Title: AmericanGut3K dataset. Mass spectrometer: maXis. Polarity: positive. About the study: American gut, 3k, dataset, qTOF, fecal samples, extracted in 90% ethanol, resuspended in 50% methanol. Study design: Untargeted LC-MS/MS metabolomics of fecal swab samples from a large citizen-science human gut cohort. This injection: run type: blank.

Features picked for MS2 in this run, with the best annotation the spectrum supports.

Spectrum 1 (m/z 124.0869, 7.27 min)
strong (>30%): 124.0867 [precursor]
weak (<5%): 107.0599 [C6H7N2+] 83.0603 [C4H7N2+]
What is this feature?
Composition C6H10N3+; not identified further. Estimated probability 1.00.

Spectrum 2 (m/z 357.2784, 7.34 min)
strong (>30%): 357.2787 [precursor]
medium (5-30%): 215.1785 [C16H23+] 209.1556 199.1468 [C15H19+] 177.1623 [C13H21+] 163.1473 [C12H19+] 161.1326 [C12H17+] 147.1142 135.1166 [C10H15+] 133.1000 [C10H13+] 107.0849 [C8H11+]
weak (<5%): 317.9149 220.8846 217.1940 [C16H25+] 149.1275 109.0656 [C7H9O+] 86.1077 81.0690 [C6H9+]
What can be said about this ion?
Composition C24H37O2+; not identified further. Estimated probability 0.92.

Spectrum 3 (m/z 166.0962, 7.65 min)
strong (>30%): 166.0981 [precursor] 124.0875 [C6H10N3+]
medium (5-30%): 148.0865 [C8H10N3+] 138.0633 126.0986 125.0813 122.0959
weak (<5%): 138.1015 [C7H12N3+] 125.9560 118.0627
Best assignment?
Likely formula C8H11N3O ([M+H]+, ion C8H12N3O+). Class: Organonitrogen compounds. Estimated probability 0.94.
Chance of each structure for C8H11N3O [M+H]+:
  N-(4,6-dimethylpyrimidin-2-yl)acetamide, CC(=O)Nc1nc(C)cc(C)n1 0.05
  N-(2,5-dimethylpyrimidin-4-yl)acetamide, CC(=O)Nc1nc(C)ncc1C (in silico) 0.05
  something else 0.90

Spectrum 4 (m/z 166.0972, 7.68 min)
strong (>30%): 166.0974 [precursor] 124.0866 [C6H10N3+]
medium (5-30%): 125.0736 123.0760 107.0606 [C6H7N2+]
weak (<5%): 84.0423
Which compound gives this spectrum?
Likely formula C8H11N3O ([M+H]+, ion C8H12N3O+). Estimated probability 0.93.
Chance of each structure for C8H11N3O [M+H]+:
  CC(=O)Nc1cc(C)cc(N)n1 (in silico) 0.07
  CC(=O)Nc1nc(N)ccc1C (in silico) 0.03
  something else 0.90

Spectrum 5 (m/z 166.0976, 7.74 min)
strong (>30%): 166.0983 [precursor] 124.0863 [C6H10N3+]
medium (5-30%): 148.0861 [C8H10N3+] 125.0867 125.0723 84.0432 [C4H6NO+]
What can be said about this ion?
Likely formula C8H11N3O ([M+H]+, ion C8H12N3O+). Class: Organonitrogen compounds. Estimated probability 0.99.
Chance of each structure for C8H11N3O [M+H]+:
  N-(2,5-dimethylpyrimidin-4-yl)acetamide, CC(=O)Nc1nc(C)ncc1C (in silico) 0.08
  N-(2,6-dimethylpyrimidin-4-yl)acetamide, CC(=O)Nc1cc(C)nc(C)n1 (in silico) 0.06
  N-(4,6-dimethylpyrimidin-2-yl)acetamide, CC(=O)Nc1nc(C)cc(C)n1 0.06
  something else 0.80

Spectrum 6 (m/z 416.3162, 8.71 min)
strong (>30%): 416.3168 [precursor]
medium (5-30%): 342.2892 341.2832 [C24H37O+] 323.2712 [C24H35+] 159.1166 [C12H15+] 135.1193 121.1001 [C9H13+] 81.0698 [C6H9+] 76.0394 [C2H6NO2+]
weak (<5%): 398.3065 [C26H40NO2+] 324.2847 252.1541 229.1938 [C17H25+] 215.1810 163.1500 151.0796 147.1232 119.0873
Best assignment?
Composition C26H42NO3+; not identified further. Class: Steroids and steroid derivatives. Estimated probability 1.00.

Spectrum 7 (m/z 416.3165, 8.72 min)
strong (>30%): 416.3163 [precursor]
medium (5-30%): 342.2870 341.2841 [C24H37O+] 323.2731 [C24H35+] 149.1306 76.0400 [C2H6NO2+]
weak (<5%): 227.1779 [C17H23+] 217.1945 [C16H25+] 177.1645 [C13H21+] 175.1497 171.1147 163.1476 [C12H19+] 161.1316 [C12H17+] 158.0812 [C7H12NO3+] 147.1182 135.1171 [C10H15+] 119.0863 [C9H11+] 107.0816
Best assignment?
Glycolithocholic acid, CC(CCC(=O)NCC(=O)O)C1CCC2C3CCC4CC(O)CCC4(C)C3CCC12C or a close isomer (C26H43NO4, [M+H-H2O]+). Estimated probability 0.95.
Chance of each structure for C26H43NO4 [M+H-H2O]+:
  Glycolithocholic acid, CC(CCC(=O)NCC(=O)O)C1CCC2C3CCC4CC(O)CCC4(C)C3CCC12C 0.44
  CC(CC(O)C(=O)NCC(=O)O)C1CCC2C3CCC4CCCCC4(C)C3CCC12C 0.04
  something else 0.52

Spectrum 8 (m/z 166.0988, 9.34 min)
strong (>30%): 166.0978 [precursor] 124.0872 [C6H10N3+]
weak (<5%): 148.0856 [C8H10N3+] 125.0708 [C6H9N2O+] 84.0442 [C4H6NO+]
Identity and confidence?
Likely formula C8H11N3O ([M+H]+, ion C8H12N3O+). Estimated probability 0.97.
Chance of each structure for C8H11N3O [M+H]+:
  N-(4,6-dimethylpyrimidin-2-yl)acetamide, CC(=O)Nc1nc(C)cc(C)n1 0.05
  N-(2,5-dimethylpyrimidin-4-yl)acetamide, CC(=O)Nc1nc(C)ncc1C (in silico) 0.05
  something else 0.90
